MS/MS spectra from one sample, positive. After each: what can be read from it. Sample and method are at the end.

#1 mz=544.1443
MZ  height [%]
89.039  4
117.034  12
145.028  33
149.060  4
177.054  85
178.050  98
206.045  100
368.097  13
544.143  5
Composition C26H26NO12+; not identified further. Collision energy 27.5.
Peak assignments: m/z 89.039 C7H5+; m/z 117.034 C8H5O+; m/z 145.028 C9H5O2+; m/z 149.060 C9H9O2+; m/z 177.054 C10H9O3+; m/z 178.050 C9H8NO3+; m/z 206.045 C10H8NO4+; m/z 368.097 C16H18NO9+; m/z 544.143 C26H26NO12+ precursor

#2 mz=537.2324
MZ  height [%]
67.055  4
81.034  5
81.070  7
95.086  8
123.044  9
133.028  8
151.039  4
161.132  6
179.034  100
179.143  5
Composition C27H37O11+; not identified further. Class: Coumarins and derivatives. Collision energy 27.5.
Peak assignments: m/z 67.055 C5H7+; m/z 81.034 C5H5O+; m/z 81.070 C6H9+; m/z 95.086 C7H11+; m/z 123.044 C7H7O2+; m/z 133.028 C8H5O2+; m/z 151.039 C8H7O3+; m/z 161.132 C12H17+; m/z 179.034 C9H7O4+; m/z 179.143 C12H19O+

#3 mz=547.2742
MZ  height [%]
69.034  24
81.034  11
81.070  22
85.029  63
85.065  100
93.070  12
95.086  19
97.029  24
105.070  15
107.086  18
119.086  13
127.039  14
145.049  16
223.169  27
Composition C26H43O12+; not identified further. Collision energy 27.5.
Peak assignments: m/z 69.034 C4H5O+; m/z 81.034 C5H5O+; m/z 81.070 C6H9+; m/z 85.029 C4H5O2+; m/z 85.065 C5H9O+; m/z 93.070 C7H9+; m/z 95.086 C7H11+; m/z 97.029 C5H5O2+; m/z 105.070 C8H9+; m/z 107.086 C8H11+; m/z 119.086 C9H11+; m/z 127.039 C6H7O3+; m/z 145.049 C6H9O4+; m/z 223.169 C14H23O2+

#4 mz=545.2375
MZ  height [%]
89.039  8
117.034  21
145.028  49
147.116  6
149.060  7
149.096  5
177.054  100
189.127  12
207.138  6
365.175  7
Ion formula probably C29H37O10+. Collision energy 27.5.
Peak assignments: m/z 89.039 C7H5+; m/z 117.034 C8H5O+; m/z 145.028 C9H5O2+; m/z 147.116 C11H15+; m/z 149.060 C9H9O2+; m/z 149.096 C10H13O+; m/z 177.054 C10H9O3+; m/z 189.127 C13H17O+; m/z 207.138 C13H19O2+; m/z 365.175 C23H25O4+

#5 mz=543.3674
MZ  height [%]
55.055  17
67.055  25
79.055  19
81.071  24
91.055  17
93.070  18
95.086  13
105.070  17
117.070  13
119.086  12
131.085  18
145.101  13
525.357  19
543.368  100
Composition C33H51O6+; not identified further. Collision energy 27.5.
Peak assignments: m/z 55.055 C4H7+; m/z 67.055 C5H7+; m/z 79.055 C6H7+; m/z 81.071 C6H9+; m/z 91.055 C7H7+; m/z 93.070 C7H9+; m/z 95.086 C7H11+; m/z 105.070 C8H9+; m/z 117.070 C9H9+; m/z 119.086 C9H11+; m/z 131.085 C10H11+; m/z 145.101 C11H13+; m/z 525.357 C33H49O5+ (loss of H2O); m/z 543.368 C33H51O6+ precursor

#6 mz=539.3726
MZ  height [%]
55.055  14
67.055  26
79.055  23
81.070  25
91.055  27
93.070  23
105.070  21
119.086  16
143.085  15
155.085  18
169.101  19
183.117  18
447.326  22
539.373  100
Composition C34H51O5+; not identified further. Collision energy 27.5.
Peak assignments: m/z 55.055 C4H7+; m/z 67.055 C5H7+; m/z 79.055 C6H7+; m/z 81.070 C6H9+; m/z 91.055 C7H7+; m/z 93.070 C7H9+; m/z 105.070 C8H9+; m/z 119.086 C9H11+; m/z 143.085 C11H11+; m/z 155.085 C12H11+; m/z 169.101 C13H13+; m/z 183.117 C14H15+; m/z 447.326 C31H43O2+ (loss of C3H8O3); m/z 539.373 C34H51O5+ precursor

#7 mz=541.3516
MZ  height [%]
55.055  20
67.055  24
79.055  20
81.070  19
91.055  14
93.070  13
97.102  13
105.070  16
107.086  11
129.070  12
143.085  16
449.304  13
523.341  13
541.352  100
Composition C33H49O6+; not identified further. Collision energy 27.5.
Peak assignments: m/z 55.055 C4H7+; m/z 67.055 C5H7+; m/z 79.055 C6H7+; m/z 81.070 C6H9+; m/z 91.055 C7H7+; m/z 93.070 C7H9+; m/z 97.102 C7H13+; m/z 105.070 C8H9+; m/z 107.086 C8H11+; m/z 129.070 C10H9+; m/z 143.085 C11H11+; m/z 449.304 C30H41O3+ (loss of C3H8O3); m/z 523.341 C33H47O5+ (loss of H2O); m/z 541.352 C33H49O6+ precursor

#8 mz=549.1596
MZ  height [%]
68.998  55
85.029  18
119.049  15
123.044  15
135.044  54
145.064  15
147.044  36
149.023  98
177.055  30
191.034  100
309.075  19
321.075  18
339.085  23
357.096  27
C26H29O13+; most likely C26H28O13 as [M+H]+. No structure assigned. Collision energy 27.5.
Peak assignments: m/z 68.998 C3HO2+; m/z 85.029 C4H5O2+; m/z 119.049 C8H7O+; m/z 123.044 C7H7O2+; m/z 135.044 C8H7O2+; m/z 145.064 C10H9O+; m/z 147.044 C9H7O2+; m/z 149.023 C8H5O3+; m/z 177.055 C10H9O3+; m/z 191.034 C10H7O4+; m/z 321.075 C19H13O5+; m/z 339.085 C19H15O6+; m/z 357.096 C19H17O7+

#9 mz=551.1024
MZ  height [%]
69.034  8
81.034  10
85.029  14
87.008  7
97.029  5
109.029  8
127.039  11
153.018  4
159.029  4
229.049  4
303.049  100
Neutral formula C24H22O15 ([M+H]+); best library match Quercetin 3-O-malonylglucoside, SMILES O=C(O)CC(=O)OCC1OC(Oc2c(-c3ccc(O)c(O)c3)oc3cc(O)cc(O)c3c2=O)C(O)C(O)C1O. A positional isomer or stereoisomer could give the same spectrum. Belongs to Flavonoids. Collision energy 27.5.
Peak assignments: m/z 69.034 C4H5O+; m/z 81.034 C5H5O+; m/z 85.029 C4H5O2+; m/z 87.008 C3H3O3+; m/z 97.029 C5H5O2+; m/z 109.029 C6H5O2+; m/z 127.039 C6H7O3+; m/z 153.018 C7H5O4+; m/z 159.029 C6H7O5+; m/z 229.049 C13H9O4+; m/z 303.049 C15H11O7+

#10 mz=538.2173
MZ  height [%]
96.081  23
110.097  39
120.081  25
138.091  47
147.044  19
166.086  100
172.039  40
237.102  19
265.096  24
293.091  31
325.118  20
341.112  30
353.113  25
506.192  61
C28H32N3O8+; most likely C28H31N3O8 as [M+H]+. No structure assigned. Collision energy 27.5.
Peak assignments: m/z 96.081 C6H10N+; m/z 110.097 C7H12N+; m/z 120.081 C8H10N+; m/z 138.091 C8H12NO+; m/z 147.044 C9H7O2+; m/z 166.086 C9H12NO2+; m/z 172.039 C10H6NO2+; m/z 237.102 C15H13N2O+; m/z 293.091 C17H13N2O3+; m/z 325.118 C18H17N2O4+; m/z 353.113 C19H17N2O5+; m/z 506.192 C27H28N3O7+ (loss of CH4O)

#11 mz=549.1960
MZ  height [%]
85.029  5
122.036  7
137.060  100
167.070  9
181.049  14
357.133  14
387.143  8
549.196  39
Composition C27H33O12+; not identified further. Class: Lignan glycosides. Collision energy 27.5.
Peak assignments: m/z 85.029 C4H5O2+; m/z 137.060 C8H9O2+; m/z 167.070 C9H11O3+; m/z 181.049 C9H9O4+; m/z 357.133 C20H21O6+; m/z 387.143 C21H23O7+; m/z 549.196 C27H33O12+ precursor

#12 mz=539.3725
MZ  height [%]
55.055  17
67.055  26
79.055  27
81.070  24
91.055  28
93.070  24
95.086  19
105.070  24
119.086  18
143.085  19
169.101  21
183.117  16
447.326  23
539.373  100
Composition C34H51O5+; not identified further. Collision energy 27.5.
Peak assignments: m/z 55.055 C4H7+; m/z 67.055 C5H7+; m/z 79.055 C6H7+; m/z 81.070 C6H9+; m/z 91.055 C7H7+; m/z 93.070 C7H9+; m/z 95.086 C7H11+; m/z 105.070 C8H9+; m/z 119.086 C9H11+; m/z 143.085 C11H11+; m/z 169.101 C13H13+; m/z 183.117 C14H15+; m/z 447.326 C31H43O2+ (loss of C3H8O3); m/z 539.373 C34H51O5+ precursor

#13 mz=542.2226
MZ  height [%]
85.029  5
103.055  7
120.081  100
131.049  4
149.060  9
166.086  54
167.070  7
Ion formula probably C25H36NO12+. Collision energy 27.5.
Peak assignments: m/z 85.029 C4H5O2+; m/z 103.055 C8H7+; m/z 120.081 C8H10N+; m/z 131.049 C9H7O+; m/z 149.060 C9H9O2+; m/z 166.086 C9H12NO2+; m/z 167.070 C9H11O3+

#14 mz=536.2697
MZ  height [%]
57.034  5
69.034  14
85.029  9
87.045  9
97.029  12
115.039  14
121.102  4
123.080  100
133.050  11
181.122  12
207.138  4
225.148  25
C24H42NO12+; most likely C24H38O12 as [M+NH4]+. No structure assigned. Collision energy 27.5.
Peak assignments: m/z 57.034 C3H5O+; m/z 69.034 C4H5O+; m/z 85.029 C4H5O2+; m/z 87.045 C4H7O2+; m/z 97.029 C5H5O2+; m/z 115.039 C5H7O3+; m/z 121.102 C9H13+; m/z 123.080 C8H11O+; m/z 133.050 C5H9O4+; m/z 181.122 C11H17O2+; m/z 207.138 C13H19O2+; m/z 225.148 C13H21O3+

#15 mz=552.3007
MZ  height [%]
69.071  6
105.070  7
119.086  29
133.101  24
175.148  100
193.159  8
C25H46NO12+; most likely C25H42O12 as [M+NH4]+. No structure assigned. Class: Prenol lipids. Collision energy 27.5.
Ranked candidates for C25H42O12 [M+NH4]+: CC1=C(C=CC(C)OC2OC(CO)C(O)C(O)C2O)C(C)(C)CC(OC2OC(CO)C(O)C(O)C2O)C1 (23%); 3-hydroxy-beta-ionol 3-[glucosyl-(1->6)-glucoside], CC1=C(C=CC(C)O)C(C)(C)CC(OC2OC(COC3OC(CO)C(O)C(O)C3O)C(O)C(O)C2O)C1 (6%); none of these (71%)
Peak assignments: m/z 69.071 C5H9+; m/z 105.070 C8H9+; m/z 119.086 C9H11+; m/z 133.101 C10H13+; m/z 175.148 C13H19+; m/z 193.159 C13H21O+

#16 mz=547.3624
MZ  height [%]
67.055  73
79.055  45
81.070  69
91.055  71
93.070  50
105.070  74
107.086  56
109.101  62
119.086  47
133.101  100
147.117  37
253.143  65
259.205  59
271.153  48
Composition C32H51O7+; not identified further. Collision energy 27.5.
Peak assignments: m/z 67.055 C5H7+; m/z 79.055 C6H7+; m/z 81.070 C6H9+; m/z 91.055 C7H7+; m/z 93.070 C7H9+; m/z 105.070 C8H9+; m/z 107.086 C8H11+; m/z 109.101 C8H13+; m/z 119.086 C9H11+; m/z 133.101 C10H13+; m/z 147.117 C11H15+; m/z 253.143 C14H21O4+; m/z 259.205 C18H27O+; m/z 271.153 C14H23O5+

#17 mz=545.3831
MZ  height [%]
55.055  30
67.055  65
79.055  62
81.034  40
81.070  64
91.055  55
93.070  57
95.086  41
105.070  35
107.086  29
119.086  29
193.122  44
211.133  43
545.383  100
Composition C33H53O6+; not identified further. Collision energy 27.5.
Peak assignments: m/z 55.055 C4H7+; m/z 67.055 C5H7+; m/z 79.055 C6H7+; m/z 81.034 C5H5O+; m/z 81.070 C6H9+; m/z 91.055 C7H7+; m/z 93.070 C7H9+; m/z 95.086 C7H11+; m/z 105.070 C8H9+; m/z 107.086 C8H11+; m/z 119.086 C9H11+; m/z 193.122 C12H17O2+; m/z 211.133 C12H19O3+; m/z 545.383 C33H53O6+ precursor

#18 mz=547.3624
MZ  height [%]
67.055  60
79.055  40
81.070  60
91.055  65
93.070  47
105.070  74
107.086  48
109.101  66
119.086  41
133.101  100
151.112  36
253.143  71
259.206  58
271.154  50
Composition C32H51O7+; not identified further. Collision energy 27.5.
Peak assignments: m/z 67.055 C5H7+; m/z 79.055 C6H7+; m/z 81.070 C6H9+; m/z 91.055 C7H7+; m/z 93.070 C7H9+; m/z 105.070 C8H9+; m/z 107.086 C8H11+; m/z 109.101 C8H13+; m/z 119.086 C9H11+; m/z 133.101 C10H13+; m/z 151.112 C10H15O+; m/z 253.143 C14H21O4+; m/z 259.206 C18H27O+; m/z 271.154 C14H23O5+

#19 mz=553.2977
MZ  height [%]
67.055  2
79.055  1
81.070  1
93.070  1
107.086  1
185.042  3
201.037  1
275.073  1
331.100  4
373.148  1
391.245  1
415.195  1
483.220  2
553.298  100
C27H46NaO10+; most likely C27H46O10 as [M+Na]+. No structure assigned. Collision energy 27.5.
Peak assignments: m/z 67.055 C5H7+; m/z 79.055 C6H7+; m/z 81.070 C6H9+; m/z 93.070 C7H9+; m/z 107.086 C8H11+; m/z 185.042 C6H10NaO5+; m/z 201.037 C6H10NaO6+; m/z 275.073 C9H16NaO8+; m/z 331.100 C12H20NaO9+; m/z 373.148 C15H26NaO9+; m/z 391.245 C21H36NaO5+; m/z 415.195 C18H32NaO9+; m/z 483.220 C22H36NaO10+ (loss of C5H10); m/z 553.298 C27H46NaO10+ precursor

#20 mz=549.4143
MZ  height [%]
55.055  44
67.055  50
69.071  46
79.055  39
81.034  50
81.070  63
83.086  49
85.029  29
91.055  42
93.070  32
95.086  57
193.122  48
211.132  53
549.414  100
Composition C33H57O6+; not identified further. Class: Glycerolipids. Collision energy 27.5.
Peak assignments: m/z 55.055 C4H7+; m/z 67.055 C5H7+; m/z 69.071 C5H9+; m/z 79.055 C6H7+; m/z 81.034 C5H5O+; m/z 81.070 C6H9+; m/z 83.086 C6H11+; m/z 85.029 C4H5O2+; m/z 91.055 C7H7+; m/z 93.070 C7H9+; m/z 95.086 C7H11+; m/z 193.122 C12H17O2+; m/z 211.132 C12H19O3+; m/z 549.414 C33H57O6+ precursor

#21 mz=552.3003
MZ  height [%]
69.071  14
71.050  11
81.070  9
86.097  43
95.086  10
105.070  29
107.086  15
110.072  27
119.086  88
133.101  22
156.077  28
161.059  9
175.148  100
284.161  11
Composition C25H46NO12+; not identified further. Class: Prenol lipids. Collision energy 27.5.
Peak assignments: m/z 69.071 C5H9+; m/z 71.050 C4H7O+; m/z 81.070 C6H9+; m/z 95.086 C7H11+; m/z 105.070 C8H9+; m/z 107.086 C8H11+; m/z 119.086 C9H11+; m/z 133.101 C10H13+; m/z 161.059 C10H9O2+; m/z 175.148 C13H19+

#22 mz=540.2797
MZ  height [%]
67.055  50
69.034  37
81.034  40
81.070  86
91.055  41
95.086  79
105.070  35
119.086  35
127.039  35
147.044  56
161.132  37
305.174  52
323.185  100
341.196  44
C27H42NO10+; most likely C27H38O10 as [M+NH4]+. No structure assigned. Collision energy 27.5.
Peak assignments: m/z 67.055 C5H7+; m/z 69.034 C4H5O+; m/z 81.034 C5H5O+; m/z 81.070 C6H9+; m/z 91.055 C7H7+; m/z 95.086 C7H11+; m/z 105.070 C8H9+; m/z 119.086 C9H11+; m/z 127.039 C6H7O3+; m/z 147.044 C9H7O2+; m/z 161.132 C12H17+; m/z 305.174 C18H25O4+; m/z 323.185 C18H27O5+; m/z 341.196 C18H29O6+

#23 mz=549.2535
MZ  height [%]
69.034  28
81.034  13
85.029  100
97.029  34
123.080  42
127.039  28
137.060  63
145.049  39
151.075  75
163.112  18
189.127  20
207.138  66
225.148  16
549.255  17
Composition C25H41O13+; not identified further. Collision energy 27.5.
Peak assignments: m/z 69.034 C4H5O+; m/z 81.034 C5H5O+; m/z 85.029 C4H5O2+; m/z 97.029 C5H5O2+; m/z 123.080 C8H11O+; m/z 127.039 C6H7O3+; m/z 137.060 C8H9O2+; m/z 145.049 C6H9O4+; m/z 151.075 C9H11O2+; m/z 163.112 C11H15O+; m/z 189.127 C13H17O+; m/z 207.138 C13H19O2+; m/z 225.148 C13H21O3+; m/z 549.255 C25H41O13+ precursor

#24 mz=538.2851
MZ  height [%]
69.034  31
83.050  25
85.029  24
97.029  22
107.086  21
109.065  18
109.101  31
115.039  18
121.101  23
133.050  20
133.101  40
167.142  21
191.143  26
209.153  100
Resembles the [M+NH4]+ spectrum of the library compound (CC1CCC2(O1)C(C)(C)CC(OC1OC(COC3OCC(O)(CO)C3O)C(O)C(O)C1O)CC2(C)O, m/z 540.3015); the precursor differs by -H2. Ion C24H44NO12+, neutral C24H40O12. The formula is firmer than the structure. Collision energy 27.5.
Peak assignments: m/z 69.034 C4H5O+; m/z 83.050 C5H7O+; m/z 85.029 C4H5O2+; m/z 97.029 C5H5O2+; m/z 107.086 C8H11+; m/z 109.101 C8H13+; m/z 115.039 C5H7O3+; m/z 121.101 C9H13+; m/z 133.050 C5H9O4+; m/z 133.101 C10H13+; m/z 191.143 C13H19O+; m/z 209.153 C13H21O2+

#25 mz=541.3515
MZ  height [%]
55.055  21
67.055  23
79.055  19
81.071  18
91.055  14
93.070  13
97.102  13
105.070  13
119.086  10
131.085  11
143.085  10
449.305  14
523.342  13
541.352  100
Composition C33H49O6+; not identified further. Collision energy 27.5.
Peak assignments: m/z 55.055 C4H7+; m/z 67.055 C5H7+; m/z 79.055 C6H7+; m/z 81.071 C6H9+; m/z 91.055 C7H7+; m/z 93.070 C7H9+; m/z 97.102 C7H13+; m/z 105.070 C8H9+; m/z 119.086 C9H11+; m/z 131.085 C10H11+; m/z 143.085 C11H11+; m/z 449.305 C30H41O3+ (loss of C3H8O3); m/z 523.342 C33H47O5+ (loss of H2O); m/z 541.352 C33H49O6+ precursor

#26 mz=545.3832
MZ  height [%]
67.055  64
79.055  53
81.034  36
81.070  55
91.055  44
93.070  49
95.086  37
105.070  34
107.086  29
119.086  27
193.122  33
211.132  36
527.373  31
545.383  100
Composition C33H53O6+; not identified further. Collision energy 27.5.
Peak assignments: m/z 67.055 C5H7+; m/z 79.055 C6H7+; m/z 81.034 C5H5O+; m/z 81.070 C6H9+; m/z 91.055 C7H7+; m/z 93.070 C7H9+; m/z 95.086 C7H11+; m/z 105.070 C8H9+; m/z 107.086 C8H11+; m/z 119.086 C9H11+; m/z 193.122 C12H17O2+; m/z 211.132 C12H19O3+; m/z 527.373 C33H51O5+ (loss of H2O); m/z 545.383 C33H53O6+ precursor

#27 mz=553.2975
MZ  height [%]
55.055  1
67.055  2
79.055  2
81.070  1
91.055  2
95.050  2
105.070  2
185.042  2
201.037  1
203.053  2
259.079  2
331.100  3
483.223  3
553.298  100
C27H46NaO10+; most likely C27H46O10 as [M+Na]+. No structure assigned. Collision energy 27.5.
Peak assignments: m/z 55.055 C4H7+; m/z 67.055 C5H7+; m/z 79.055 C6H7+; m/z 81.070 C6H9+; m/z 91.055 C7H7+; m/z 95.050 C6H7O+; m/z 105.070 C8H9+; m/z 185.042 C6H10NaO5+; m/z 201.037 C6H10NaO6+; m/z 203.053 C6H12NaO6+; m/z 259.079 C9H16NaO7+; m/z 331.100 C12H20NaO9+; m/z 553.298 C27H46NaO10+ precursor

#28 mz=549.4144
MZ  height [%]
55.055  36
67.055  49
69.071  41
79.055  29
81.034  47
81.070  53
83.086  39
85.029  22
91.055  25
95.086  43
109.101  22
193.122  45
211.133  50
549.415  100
Composition C33H57O6+; not identified further. Class: Glycerolipids. Collision energy 27.5.
Peak assignments: m/z 55.055 C4H7+; m/z 67.055 C5H7+; m/z 69.071 C5H9+; m/z 79.055 C6H7+; m/z 81.034 C5H5O+; m/z 81.070 C6H9+; m/z 83.086 C6H11+; m/z 85.029 C4H5O2+; m/z 91.055 C7H7+; m/z 95.086 C7H11+; m/z 109.101 C8H13+; m/z 193.122 C12H17O2+; m/z 211.133 C12H19O3+; m/z 549.415 C33H57O6+ precursor

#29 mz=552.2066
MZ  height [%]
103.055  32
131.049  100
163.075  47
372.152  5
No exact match. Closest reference: 8-Hydroxypinoresinol 4'-glucoside, COc1cc(C2OCC3C(c4ccc(OC5OC(CO)C(O)C(O)C5O)c(OC)c4)OCC23O)ccc1O ([M+NH4]+ 554.2232), shifted by -2.0157 (-H2). Ion C26H34NO12+, neutral C26H30O12. Collision energy 27.5.
Peak assignments: m/z 103.055 C8H7+; m/z 131.049 C9H7O+; m/z 163.075 C10H11O2+

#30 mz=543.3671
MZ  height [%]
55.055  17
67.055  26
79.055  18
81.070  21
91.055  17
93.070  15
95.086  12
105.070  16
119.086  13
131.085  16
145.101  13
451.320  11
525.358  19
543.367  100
Composition C33H51O6+; not identified further. Collision energy 27.5.
Peak assignments: m/z 55.055 C4H7+; m/z 67.055 C5H7+; m/z 79.055 C6H7+; m/z 81.070 C6H9+; m/z 91.055 C7H7+; m/z 93.070 C7H9+; m/z 95.086 C7H11+; m/z 105.070 C8H9+; m/z 119.086 C9H11+; m/z 131.085 C10H11+; m/z 145.101 C11H13+; m/z 451.320 C30H43O3+ (loss of C3H8O3); m/z 525.358 C33H49O5+ (loss of H2O); m/z 543.367 C33H51O6+ precursor

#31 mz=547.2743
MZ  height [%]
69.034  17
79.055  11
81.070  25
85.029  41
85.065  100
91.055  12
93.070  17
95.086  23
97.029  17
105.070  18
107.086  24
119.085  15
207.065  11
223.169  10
Composition C26H43O12+; not identified further. Collision energy 27.5.
Peak assignments: m/z 69.034 C4H5O+; m/z 79.055 C6H7+; m/z 81.070 C6H9+; m/z 85.029 C4H5O2+; m/z 85.065 C5H9O+; m/z 91.055 C7H7+; m/z 93.070 C7H9+; m/z 95.086 C7H11+; m/z 97.029 C5H5O2+; m/z 105.070 C8H9+; m/z 107.086 C8H11+; m/z 119.085 C9H11+; m/z 207.065 C11H11O4+; m/z 223.169 C14H23O2+

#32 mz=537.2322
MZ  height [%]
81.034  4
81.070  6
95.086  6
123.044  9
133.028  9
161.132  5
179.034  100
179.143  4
C27H37O11+; most likely C27H36O11 as [M+H]+. No structure assigned. Class: Coumarins and derivatives. Collision energy 27.5.
Peak assignments: m/z 81.034 C5H5O+; m/z 81.070 C6H9+; m/z 95.086 C7H11+; m/z 123.044 C7H7O2+; m/z 133.028 C8H5O2+; m/z 161.132 C12H17+; m/z 179.034 C9H7O4+; m/z 179.143 C12H19O+

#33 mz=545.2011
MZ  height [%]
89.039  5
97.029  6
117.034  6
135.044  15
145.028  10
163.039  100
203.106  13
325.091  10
Composition C28H33O11+; not identified further. Collision energy 27.5.
Peak assignments: m/z 89.039 C7H5+; m/z 97.029 C5H5O2+; m/z 117.034 C8H5O+; m/z 135.044 C8H7O2+; m/z 145.028 C9H5O2+; m/z 163.039 C9H7O3+; m/z 203.106 C13H15O2+; m/z 325.091 C15H17O8+

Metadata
Organism listed for the study: Catalpa ovata
Acquired on: Q Exactive
Project: Reference metabolome of Catalpa ovata, several tissues, redundant spectra removed
